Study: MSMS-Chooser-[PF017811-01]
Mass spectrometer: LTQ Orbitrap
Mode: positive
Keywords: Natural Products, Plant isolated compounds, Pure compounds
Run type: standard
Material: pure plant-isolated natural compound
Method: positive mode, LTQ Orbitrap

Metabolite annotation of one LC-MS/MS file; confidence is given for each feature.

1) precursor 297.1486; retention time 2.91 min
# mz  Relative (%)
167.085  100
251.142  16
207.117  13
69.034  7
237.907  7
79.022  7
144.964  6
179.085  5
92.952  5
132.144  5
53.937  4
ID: Ion formula C19H21O3+; adduct and structure open.
Fragment ions: m/z 69.034 C4H5O+; m/z 167.085 C13H11+; m/z 179.085 C14H11+; m/z 207.117 C16H15+ (C3H6O3 lost); m/z 251.142 C18H19O+ (CH2O2 lost)

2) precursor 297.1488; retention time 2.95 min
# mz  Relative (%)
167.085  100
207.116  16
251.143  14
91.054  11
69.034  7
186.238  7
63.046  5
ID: Ion formula C19H21O3+; adduct and structure open.
Fragment ions: m/z 69.034 C4H5O+; m/z 91.054 C7H7+; m/z 167.085 C13H11+; m/z 207.116 C16H15+ (C3H6O3 lost); m/z 251.143 C18H19O+ (CH2O2 lost)

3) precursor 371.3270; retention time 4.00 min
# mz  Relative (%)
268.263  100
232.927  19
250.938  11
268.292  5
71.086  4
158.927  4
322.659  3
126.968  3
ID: Ion formula C21H43N2O3+; adduct and structure open.
Fragment ions: m/z 71.086 C5H11+; m/z 268.263 C17H34NO+

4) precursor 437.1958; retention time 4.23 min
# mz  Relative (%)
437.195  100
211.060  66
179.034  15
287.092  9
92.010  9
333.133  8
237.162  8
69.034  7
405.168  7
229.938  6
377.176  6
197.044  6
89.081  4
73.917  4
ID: Best ion formula, uncertain: C26H29O6+.
Fragment ions: m/z 69.034 C4H5O+; m/z 179.034 C9H7O4+; m/z 197.044 C9H9O5+; m/z 211.060 C10H11O5+; m/z 287.092 C16H15O5+; m/z 333.133 C18H21O6+; m/z 377.176 C24H25O4+ (C2H4O2 lost); m/z 405.168 C25H25O5+ (CH4O lost); m/z 437.195 precursor

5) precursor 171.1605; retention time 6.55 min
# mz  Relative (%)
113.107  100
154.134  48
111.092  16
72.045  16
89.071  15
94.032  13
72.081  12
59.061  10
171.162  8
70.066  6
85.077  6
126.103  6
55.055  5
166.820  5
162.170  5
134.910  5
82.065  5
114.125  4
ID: Likely formula C8H18N4 ([M+H]+, ion C8H19N4+).
Fragment ions: m/z 55.055 C4H7+; m/z 59.061 C2H7N2+; m/z 70.066 C4H8N+; m/z 72.081 C4H10N+ (C4H9N3 lost); m/z 82.065 C5H8N+ (C3H11N3 lost); m/z 85.077 C4H9N2+ (C4H10N2 lost); m/z 111.092 C6H11N2+ (C2H8N2 lost); m/z 113.107 C6H13N2+ (C2H6N2 lost); m/z 126.103 C6H12N3+ (C2H7N lost); m/z 154.134 C8H16N3+ (NH3 lost); m/z 171.162 precursor

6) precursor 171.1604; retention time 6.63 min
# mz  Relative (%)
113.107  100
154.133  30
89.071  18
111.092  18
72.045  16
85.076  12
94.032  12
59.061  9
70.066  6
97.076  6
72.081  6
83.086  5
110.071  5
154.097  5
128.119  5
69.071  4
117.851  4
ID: Likely formula C8H18N4 ([M+H]+, ion C8H19N4+).
Fragment ions: m/z 59.061 C2H7N2+; m/z 69.071 C5H9+; m/z 70.066 C4H8N+; m/z 72.081 C4H10N+ (C4H9N3 lost); m/z 83.086 C6H11+ (C2H8N4 lost); m/z 85.076 C4H9N2+ (C4H10N2 lost); m/z 97.076 C5H9N2+ (C3H10N2 lost); m/z 111.092 C6H11N2+ (C2H8N2 lost); m/z 113.107 C6H13N2+ (C2H6N2 lost); m/z 128.119 C6H14N3+ (C2H5N lost); m/z 154.133 C8H16N3+ (NH3 lost)

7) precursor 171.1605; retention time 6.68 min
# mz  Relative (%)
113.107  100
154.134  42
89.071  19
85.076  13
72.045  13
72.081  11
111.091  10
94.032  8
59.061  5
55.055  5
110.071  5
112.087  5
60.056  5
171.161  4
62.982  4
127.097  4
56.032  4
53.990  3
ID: Likely formula C8H18N4 ([M+H]+, ion C8H19N4+).
Fragment ions: m/z 55.055 C4H7+; m/z 59.061 C2H7N2+; m/z 72.081 C4H10N+ (C4H9N3 lost); m/z 85.076 C4H9N2+ (C4H10N2 lost); m/z 111.091 C6H11N2+ (C2H8N2 lost); m/z 112.087 C5H10N3+ (C3H9N lost); m/z 113.107 C6H13N2+ (C2H6N2 lost); m/z 127.097 C5H11N4+ (C3H8 lost); m/z 154.134 C8H16N3+ (NH3 lost); m/z 171.161 precursor

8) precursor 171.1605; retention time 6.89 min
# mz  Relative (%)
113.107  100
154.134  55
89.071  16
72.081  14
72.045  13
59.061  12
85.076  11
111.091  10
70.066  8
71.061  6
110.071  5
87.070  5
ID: Likely formula C8H18N4 ([M+H]+, ion C8H19N4+).
Fragment ions: m/z 59.061 C2H7N2+; m/z 70.066 C4H8N+; m/z 71.061 C3H7N2+; m/z 72.081 C4H10N+ (C4H9N3 lost); m/z 85.076 C4H9N2+ (C4H10N2 lost); m/z 111.091 C6H11N2+ (C2H8N2 lost); m/z 113.107 C6H13N2+ (C2H6N2 lost); m/z 154.134 C8H16N3+ (NH3 lost)

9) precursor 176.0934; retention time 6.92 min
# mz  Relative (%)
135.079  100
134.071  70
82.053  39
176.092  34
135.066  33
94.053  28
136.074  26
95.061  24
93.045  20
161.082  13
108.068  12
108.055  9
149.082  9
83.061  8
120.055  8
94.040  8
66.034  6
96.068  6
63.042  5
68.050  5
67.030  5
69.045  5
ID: Ion formula C8H10N5+; adduct and structure open.
Fragment ions: m/z 66.034 C4H4N+; m/z 67.030 C3H3N2+; m/z 68.050 C4H6N+; m/z 69.045 C3H5N2+; m/z 83.061 C4H7N2+ (C4H3N3 lost); m/z 93.045 C5H5N2+ (C3H5N3 lost); m/z 94.040 C4H4N3+ (C4H6N2 lost); m/z 94.053 C5H6N2+•; m/z 95.061 C5H7N2+ (C3H3N3 lost); m/z 108.055 C5H6N3+ (C3H4N2 lost); m/z 108.068 C6H8N2+•; m/z 120.055 C6H6N3+ (C2H4N2 lost); m/z 134.071 C7H8N3+ (CH2N2 lost); m/z 135.066 C6H7N4+ (C2H3N lost); m/z 135.079 C7H9N3+•; m/z 136.074 C6H8N4+•; m/z 149.082 C7H9N4+ (HCN lost); m/z 176.092 precursor

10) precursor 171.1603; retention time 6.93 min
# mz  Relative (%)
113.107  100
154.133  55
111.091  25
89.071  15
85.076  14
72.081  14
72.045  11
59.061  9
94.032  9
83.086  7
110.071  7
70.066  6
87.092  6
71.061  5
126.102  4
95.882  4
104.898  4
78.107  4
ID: Likely formula C8H18N4 ([M+H]+, ion C8H19N4+).
Fragment ions: m/z 59.061 C2H7N2+; m/z 70.066 C4H8N+; m/z 71.061 C3H7N2+; m/z 72.081 C4H10N+ (C4H9N3 lost); m/z 83.086 C6H11+ (C2H8N4 lost); m/z 85.076 C4H9N2+ (C4H10N2 lost); m/z 87.092 C4H11N2+ (C4H8N2 lost); m/z 111.091 C6H11N2+ (C2H8N2 lost); m/z 113.107 C6H13N2+ (C2H6N2 lost); m/z 126.102 C6H12N3+ (C2H7N lost); m/z 154.133 C8H16N3+ (NH3 lost)

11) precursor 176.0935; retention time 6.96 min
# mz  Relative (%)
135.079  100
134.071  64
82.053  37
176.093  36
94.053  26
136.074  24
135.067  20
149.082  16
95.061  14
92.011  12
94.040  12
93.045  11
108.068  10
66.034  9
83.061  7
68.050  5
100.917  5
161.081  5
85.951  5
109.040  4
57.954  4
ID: Ion formula C8H10N5+; adduct and structure open.
Fragment ions: m/z 66.034 C4H4N+; m/z 68.050 C4H6N+; m/z 83.061 C4H7N2+ (C4H3N3 lost); m/z 93.045 C5H5N2+ (C3H5N3 lost); m/z 94.040 C4H4N3+ (C4H6N2 lost); m/z 94.053 C5H6N2+•; m/z 95.061 C5H7N2+ (C3H3N3 lost); m/z 108.068 C6H8N2+•; m/z 134.071 C7H8N3+ (CH2N2 lost); m/z 135.067 C6H7N4+ (C2H3N lost); m/z 135.079 C7H9N3+•; m/z 136.074 C6H8N4+•; m/z 149.082 C7H9N4+ (HCN lost); m/z 176.093 precursor

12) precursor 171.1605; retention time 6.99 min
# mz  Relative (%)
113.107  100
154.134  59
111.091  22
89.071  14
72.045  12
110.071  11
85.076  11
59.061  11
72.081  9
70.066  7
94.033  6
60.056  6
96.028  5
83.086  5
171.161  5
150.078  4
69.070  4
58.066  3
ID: Likely formula C8H18N4 ([M+H]+, ion C8H19N4+).
Fragment ions: m/z 59.061 C2H7N2+; m/z 70.066 C4H8N+; m/z 72.081 C4H10N+ (C4H9N3 lost); m/z 83.086 C6H11+ (C2H8N4 lost); m/z 85.076 C4H9N2+ (C4H10N2 lost); m/z 111.091 C6H11N2+ (C2H8N2 lost); m/z 113.107 C6H13N2+ (C2H6N2 lost); m/z 154.134 C8H16N3+ (NH3 lost); m/z 171.161 precursor

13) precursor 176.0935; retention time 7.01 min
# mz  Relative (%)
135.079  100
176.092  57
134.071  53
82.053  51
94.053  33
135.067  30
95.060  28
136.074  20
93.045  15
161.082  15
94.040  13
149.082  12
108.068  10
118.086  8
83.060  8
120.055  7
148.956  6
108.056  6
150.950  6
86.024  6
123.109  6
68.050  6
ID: Ion formula C8H10N5+; adduct and structure open.
Fragment ions: m/z 68.050 C4H6N+; m/z 83.060 C4H7N2+ (C4H3N3 lost); m/z 93.045 C5H5N2+ (C3H5N3 lost); m/z 94.040 C4H4N3+ (C4H6N2 lost); m/z 94.053 C5H6N2+•; m/z 95.060 C5H7N2+ (C3H3N3 lost); m/z 108.056 C5H6N3+ (C3H4N2 lost); m/z 108.068 C6H8N2+•; m/z 120.055 C6H6N3+ (C2H4N2 lost); m/z 134.071 C7H8N3+ (CH2N2 lost); m/z 135.067 C6H7N4+ (C2H3N lost); m/z 135.079 C7H9N3+•; m/z 136.074 C6H8N4+•; m/z 149.082 C7H9N4+ (HCN lost); m/z 176.092 precursor

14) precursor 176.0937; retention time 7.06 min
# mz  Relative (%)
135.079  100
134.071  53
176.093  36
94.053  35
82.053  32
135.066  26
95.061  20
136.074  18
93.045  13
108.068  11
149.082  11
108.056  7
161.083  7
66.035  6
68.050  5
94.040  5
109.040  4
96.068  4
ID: Ion formula C8H10N5+; adduct and structure open.
Fragment ions: m/z 66.035 C4H4N+; m/z 68.050 C4H6N+; m/z 93.045 C5H5N2+ (C3H5N3 lost); m/z 94.040 C4H4N3+ (C4H6N2 lost); m/z 94.053 C5H6N2+•; m/z 95.061 C5H7N2+ (C3H3N3 lost); m/z 108.056 C5H6N3+ (C3H4N2 lost); m/z 108.068 C6H8N2+•; m/z 134.071 C7H8N3+ (CH2N2 lost); m/z 135.066 C6H7N4+ (C2H3N lost); m/z 135.079 C7H9N3+•; m/z 136.074 C6H8N4+•; m/z 149.082 C7H9N4+ (HCN lost); m/z 176.093 precursor

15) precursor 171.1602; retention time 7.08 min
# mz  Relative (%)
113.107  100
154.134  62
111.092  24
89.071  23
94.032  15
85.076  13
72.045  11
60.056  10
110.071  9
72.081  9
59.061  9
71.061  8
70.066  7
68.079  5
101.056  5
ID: Likely formula C8H18N4 ([M+H]+, ion C8H19N4+).
Fragment ions: m/z 59.061 C2H7N2+; m/z 70.066 C4H8N+; m/z 71.061 C3H7N2+; m/z 72.081 C4H10N+ (C4H9N3 lost); m/z 85.076 C4H9N2+ (C4H10N2 lost); m/z 111.092 C6H11N2+ (C2H8N2 lost); m/z 113.107 C6H13N2+ (C2H6N2 lost); m/z 154.134 C8H16N3+ (NH3 lost)

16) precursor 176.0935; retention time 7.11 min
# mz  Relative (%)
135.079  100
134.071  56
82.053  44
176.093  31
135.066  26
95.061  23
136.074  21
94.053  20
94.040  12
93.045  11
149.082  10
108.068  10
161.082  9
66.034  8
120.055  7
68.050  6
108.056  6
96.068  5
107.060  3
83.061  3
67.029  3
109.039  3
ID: Ion formula C8H10N5+; adduct and structure open.
Fragment ions: m/z 66.034 C4H4N+; m/z 68.050 C4H6N+; m/z 93.045 C5H5N2+ (C3H5N3 lost); m/z 94.040 C4H4N3+ (C4H6N2 lost); m/z 94.053 C5H6N2+•; m/z 95.061 C5H7N2+ (C3H3N3 lost); m/z 108.056 C5H6N3+ (C3H4N2 lost); m/z 120.055 C6H6N3+ (C2H4N2 lost); m/z 134.071 C7H8N3+ (CH2N2 lost); m/z 135.066 C6H7N4+ (C2H3N lost); m/z 135.079 C7H9N3+•; m/z 136.074 C6H8N4+•; m/z 149.082 C7H9N4+ (HCN lost); m/z 176.093 precursor

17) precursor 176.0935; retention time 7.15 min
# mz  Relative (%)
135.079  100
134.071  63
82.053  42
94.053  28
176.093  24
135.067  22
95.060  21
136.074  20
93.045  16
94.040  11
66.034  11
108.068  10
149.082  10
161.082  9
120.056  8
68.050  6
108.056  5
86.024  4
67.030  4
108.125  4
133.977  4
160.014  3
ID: Ion formula C8H10N5+; adduct and structure open.
Fragment ions: m/z 66.034 C4H4N+; m/z 68.050 C4H6N+; m/z 93.045 C5H5N2+ (C3H5N3 lost); m/z 94.040 C4H4N3+ (C4H6N2 lost); m/z 94.053 C5H6N2+•; m/z 95.060 C5H7N2+ (C3H3N3 lost); m/z 108.056 C5H6N3+ (C3H4N2 lost); m/z 108.068 C6H8N2+•; m/z 120.056 C6H6N3+ (C2H4N2 lost); m/z 134.071 C7H8N3+ (CH2N2 lost); m/z 135.067 C6H7N4+ (C2H3N lost); m/z 135.079 C7H9N3+•; m/z 136.074 C6H8N4+•; m/z 149.082 C7H9N4+ (HCN lost); m/z 176.093 precursor

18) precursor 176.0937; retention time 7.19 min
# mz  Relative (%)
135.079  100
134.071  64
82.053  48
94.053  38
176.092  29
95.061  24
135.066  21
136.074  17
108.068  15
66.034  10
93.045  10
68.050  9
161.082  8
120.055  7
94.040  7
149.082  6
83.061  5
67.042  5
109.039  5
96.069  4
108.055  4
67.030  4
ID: Ion formula C8H10N5+; adduct and structure open.
Fragment ions: m/z 66.034 C4H4N+; m/z 68.050 C4H6N+; m/z 83.061 C4H7N2+ (C4H3N3 lost); m/z 93.045 C5H5N2+ (C3H5N3 lost); m/z 94.040 C4H4N3+ (C4H6N2 lost); m/z 94.053 C5H6N2+•; m/z 95.061 C5H7N2+ (C3H3N3 lost); m/z 108.055 C5H6N3+ (C3H4N2 lost); m/z 108.068 C6H8N2+•; m/z 120.055 C6H6N3+ (C2H4N2 lost); m/z 134.071 C7H8N3+ (CH2N2 lost); m/z 135.066 C6H7N4+ (C2H3N lost); m/z 135.079 C7H9N3+•; m/z 149.082 C7H9N4+ (HCN lost); m/z 176.092 precursor

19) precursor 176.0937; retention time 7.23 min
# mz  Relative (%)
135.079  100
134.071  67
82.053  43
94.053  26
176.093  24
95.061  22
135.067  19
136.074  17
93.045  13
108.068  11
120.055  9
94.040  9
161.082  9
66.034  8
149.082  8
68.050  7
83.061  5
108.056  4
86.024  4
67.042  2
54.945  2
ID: Ion formula C8H10N5+; adduct and structure open.
Fragment ions: m/z 66.034 C4H4N+; m/z 68.050 C4H6N+; m/z 83.061 C4H7N2+ (C4H3N3 lost); m/z 93.045 C5H5N2+ (C3H5N3 lost); m/z 94.040 C4H4N3+ (C4H6N2 lost); m/z 94.053 C5H6N2+•; m/z 95.061 C5H7N2+ (C3H3N3 lost); m/z 108.056 C5H6N3+ (C3H4N2 lost); m/z 108.068 C6H8N2+•; m/z 120.055 C6H6N3+ (C2H4N2 lost); m/z 134.071 C7H8N3+ (CH2N2 lost); m/z 135.067 C6H7N4+ (C2H3N lost); m/z 135.079 C7H9N3+•; m/z 149.082 C7H9N4+ (HCN lost); m/z 176.093 precursor

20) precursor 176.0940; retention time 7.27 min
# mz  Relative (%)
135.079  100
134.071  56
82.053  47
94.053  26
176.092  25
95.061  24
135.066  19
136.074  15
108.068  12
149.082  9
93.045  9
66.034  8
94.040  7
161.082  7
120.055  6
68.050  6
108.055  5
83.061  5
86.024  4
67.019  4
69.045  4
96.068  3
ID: Ion formula C8H10N5+; adduct and structure open.
Fragment ions: m/z 66.034 C4H4N+; m/z 68.050 C4H6N+; m/z 83.061 C4H7N2+ (C4H3N3 lost); m/z 93.045 C5H5N2+ (C3H5N3 lost); m/z 94.040 C4H4N3+ (C4H6N2 lost); m/z 94.053 C5H6N2+•; m/z 95.061 C5H7N2+ (C3H3N3 lost); m/z 108.055 C5H6N3+ (C3H4N2 lost); m/z 108.068 C6H8N2+•; m/z 120.055 C6H6N3+ (C2H4N2 lost); m/z 134.071 C7H8N3+ (CH2N2 lost); m/z 135.066 C6H7N4+ (C2H3N lost); m/z 135.079 C7H9N3+•; m/z 149.082 C7H9N4+ (HCN lost); m/z 176.092 precursor

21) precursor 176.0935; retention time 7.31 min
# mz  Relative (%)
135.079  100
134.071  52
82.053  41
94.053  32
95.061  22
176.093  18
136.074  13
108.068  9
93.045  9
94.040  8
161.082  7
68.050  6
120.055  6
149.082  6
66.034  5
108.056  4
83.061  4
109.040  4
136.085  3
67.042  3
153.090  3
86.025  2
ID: Ion formula C8H10N5+; adduct and structure open.
Fragment ions: m/z 66.034 C4H4N+; m/z 68.050 C4H6N+; m/z 93.045 C5H5N2+ (C3H5N3 lost); m/z 94.040 C4H4N3+ (C4H6N2 lost); m/z 94.053 C5H6N2+•; m/z 95.061 C5H7N2+ (C3H3N3 lost); m/z 108.056 C5H6N3+ (C3H4N2 lost); m/z 120.055 C6H6N3+ (C2H4N2 lost); m/z 134.071 C7H8N3+ (CH2N2 lost); m/z 135.079 C7H9N3+•; m/z 149.082 C7H9N4+ (HCN lost); m/z 176.093 precursor

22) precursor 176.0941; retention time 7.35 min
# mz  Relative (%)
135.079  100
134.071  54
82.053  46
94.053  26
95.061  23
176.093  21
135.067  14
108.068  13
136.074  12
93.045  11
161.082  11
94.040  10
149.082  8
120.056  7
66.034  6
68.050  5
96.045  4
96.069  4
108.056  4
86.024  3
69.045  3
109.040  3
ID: Ion formula C8H10N5+; adduct and structure open.
Fragment ions: m/z 66.034 C4H4N+; m/z 68.050 C4H6N+; m/z 93.045 C5H5N2+ (C3H5N3 lost); m/z 94.040 C4H4N3+ (C4H6N2 lost); m/z 94.053 C5H6N2+•; m/z 95.061 C5H7N2+ (C3H3N3 lost); m/z 108.068 C6H8N2+•; m/z 120.056 C6H6N3+ (C2H4N2 lost); m/z 134.071 C7H8N3+ (CH2N2 lost); m/z 135.067 C6H7N4+ (C2H3N lost); m/z 135.079 C7H9N3+•; m/z 149.082 C7H9N4+ (HCN lost); m/z 176.093 precursor

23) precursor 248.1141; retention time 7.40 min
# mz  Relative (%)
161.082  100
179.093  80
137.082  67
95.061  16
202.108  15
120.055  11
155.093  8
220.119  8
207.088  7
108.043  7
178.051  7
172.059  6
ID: Best ion formula, uncertain: C11H14N5O2+.
Fragment ions: m/z 95.061 C5H7N2+; m/z 120.055 C6H6N3+; m/z 137.082 C6H9N4+; m/z 155.093 C6H11N4O+ (C5H3NO lost); m/z 161.082 C8H9N4+ (C3H5NO2 lost); m/z 179.093 C8H11N4O+ (C3H3NO lost); m/z 202.108 C10H12N5+ (CH2O2 lost); m/z 207.088 C9H11N4O2+ (C2H3N lost); m/z 220.119 C10H14N5O+ (CO lost)

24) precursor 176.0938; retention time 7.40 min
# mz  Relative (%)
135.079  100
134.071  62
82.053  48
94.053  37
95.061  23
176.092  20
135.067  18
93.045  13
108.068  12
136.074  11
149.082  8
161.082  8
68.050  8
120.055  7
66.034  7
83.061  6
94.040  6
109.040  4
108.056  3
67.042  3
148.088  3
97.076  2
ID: Ion formula C8H10N5+; adduct and structure open.
Fragment ions: m/z 66.034 C4H4N+; m/z 68.050 C4H6N+; m/z 83.061 C4H7N2+ (C4H3N3 lost); m/z 93.045 C5H5N2+ (C3H5N3 lost); m/z 94.040 C4H4N3+ (C4H6N2 lost); m/z 94.053 C5H6N2+•; m/z 95.061 C5H7N2+ (C3H3N3 lost); m/z 108.068 C6H8N2+•; m/z 120.055 C6H6N3+ (C2H4N2 lost); m/z 134.071 C7H8N3+ (CH2N2 lost); m/z 135.067 C6H7N4+ (C2H3N lost); m/z 135.079 C7H9N3+•; m/z 149.082 C7H9N4+ (HCN lost); m/z 176.092 precursor

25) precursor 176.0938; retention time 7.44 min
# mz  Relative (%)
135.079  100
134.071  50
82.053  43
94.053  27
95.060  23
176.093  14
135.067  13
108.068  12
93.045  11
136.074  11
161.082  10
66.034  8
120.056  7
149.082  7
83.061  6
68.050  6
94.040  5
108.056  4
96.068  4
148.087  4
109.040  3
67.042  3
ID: Ion formula C8H10N5+; adduct and structure open.
Fragment ions: m/z 66.034 C4H4N+; m/z 68.050 C4H6N+; m/z 83.061 C4H7N2+ (C4H3N3 lost); m/z 93.045 C5H5N2+ (C3H5N3 lost); m/z 94.040 C4H4N3+ (C4H6N2 lost); m/z 94.053 C5H6N2+•; m/z 95.060 C5H7N2+ (C3H3N3 lost); m/z 108.056 C5H6N3+ (C3H4N2 lost); m/z 108.068 C6H8N2+•; m/z 120.056 C6H6N3+ (C2H4N2 lost); m/z 134.071 C7H8N3+ (CH2N2 lost); m/z 135.067 C6H7N4+ (C2H3N lost); m/z 135.079 C7H9N3+•; m/z 136.074 C6H8N4+•; m/z 149.082 C7H9N4+ (HCN lost); m/z 176.093 precursor
